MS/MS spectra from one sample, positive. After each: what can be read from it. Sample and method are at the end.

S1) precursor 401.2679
• (401.2688 100) = C25H37O4+ precursor
• (95.0854 78) = C7H11+
• (383.2575 67) = C25H35O3+ (H2O lost)
• (93.0697 62) = C7H9+
• (107.0853 55) = C8H11+
• (81.0697 52) = C6H9+
• (121.1010 47) = C9H13+
• (109.1011 40) = C8H13+
• (137.0958 39) = C9H13O+
• (119.0853 38) = C9H11+
• (147.1165 37) = C11H15+
• (201.1634 35) = C15H21+
• (145.1009 34) = C11H13+
• (105.0697 31) = C8H9+
What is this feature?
Ion formula C25H37O4+; adduct and structure open. (p = 1.00). Observed at 299 s.

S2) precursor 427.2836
• (409.2726 100) = C27H37O3+ (H2O lost)
• (427.2834 99) = C27H39O4+ precursor
• (85.0646 42) = C5H9O+
• (267.1738 37) = C19H23O+
• (285.1844 30) = C19H25O2+
• (113.0594 27) = C6H9O2+
• (391.2620 26) = C27H35O2+ (2 H2O lost)
• (410.2762 21)
• (311.1999 17) = C21H27O2+
• (297.2201 16) = C21H29O+
• (313.2155 15) = C21H29O2+
• (95.0854 14) = C7H11+
• (67.0542 13) = C5H7+
• (123.0802 12) = C8H11O+
What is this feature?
Ion formula C27H39O4+; adduct and structure open. (p = 1.00). Observed at 300 s.

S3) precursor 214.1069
• (172.0963 100) = C8H14NO3+ (C2H2O lost)
• (214.1069 21) = C10H16NO4+ precursor
• (57.0700 10) = C4H9+
• (85.0646 6) = C5H9O+
• (86.0962 5) = C5H12N+
• (173.0999 5)
• (196.0962 3)
• (154.0858 3)
• (81.0697 3)
• (102.0184 2)
• (129.0906 2)
• (155.0699 2)
• (95.0852 2)
What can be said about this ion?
Ion formula C10H16NO4+; adduct and structure open. (p = 1.00). Observed at 302 s.

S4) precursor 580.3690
• (194.1171 100) = C11H16NO2+
• (212.1276 80) = C11H18NO3+
• (439.2902 77) = C22H39N4O5+
• (580.3685 75) = C29H50N5O7+ precursor
• (211.1435 72) = C11H19N2O2+
• (552.3746 66) = C28H50N5O6+ (CO lost)
• (325.2110 43) = C17H29N2O4+
• (467.2848 37) = C23H39N4O6+
• (143.0811 36) = C6H11N2O2+
• (70.0650 35) = C4H8N+
• (368.2530 33) = C19H34N3O4+
• (166.1222 25) = C10H16NO+
• (184.1327 25) = C10H18NO2+
• (186.1120 25) = C9H16NO3+
Best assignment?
Ion formula C29H50N5O7+; adduct and structure open. (p = 1.00). Observed at 303 s.

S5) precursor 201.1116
• (165.0907 100) = C10H13O2+ (2 H2O lost)
• (157.0571 66)
• (183.1024 63)
• (201.1099 54) = C10H17O4+ precursor
• (57.0700 39) = C4H9+
• (93.0697 30) = C7H9+
• (79.0541 29) = C6H7+
• (137.0957 28) = C9H13O+ (CH2O2 + H2O lost)
• (119.0853 28) = C9H11+ (CH6O4 lost)
• (148.0516 27)
• (147.0801 26) = C10H11O+ (3 H2O lost)
• (155.0958 25)
• (121.1009 21) = C9H13+ (CH4O4 lost)
• (198.0070 20)
What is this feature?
Ion formula C10H17O4+; adduct and structure open. (p = 0.92). Observed at 304 s.

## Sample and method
Source: Alternaria
Instrument: Q Exactive
This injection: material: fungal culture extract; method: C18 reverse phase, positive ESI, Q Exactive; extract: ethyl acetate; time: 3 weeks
Project: Chemical and Genetic Fungal Diversity
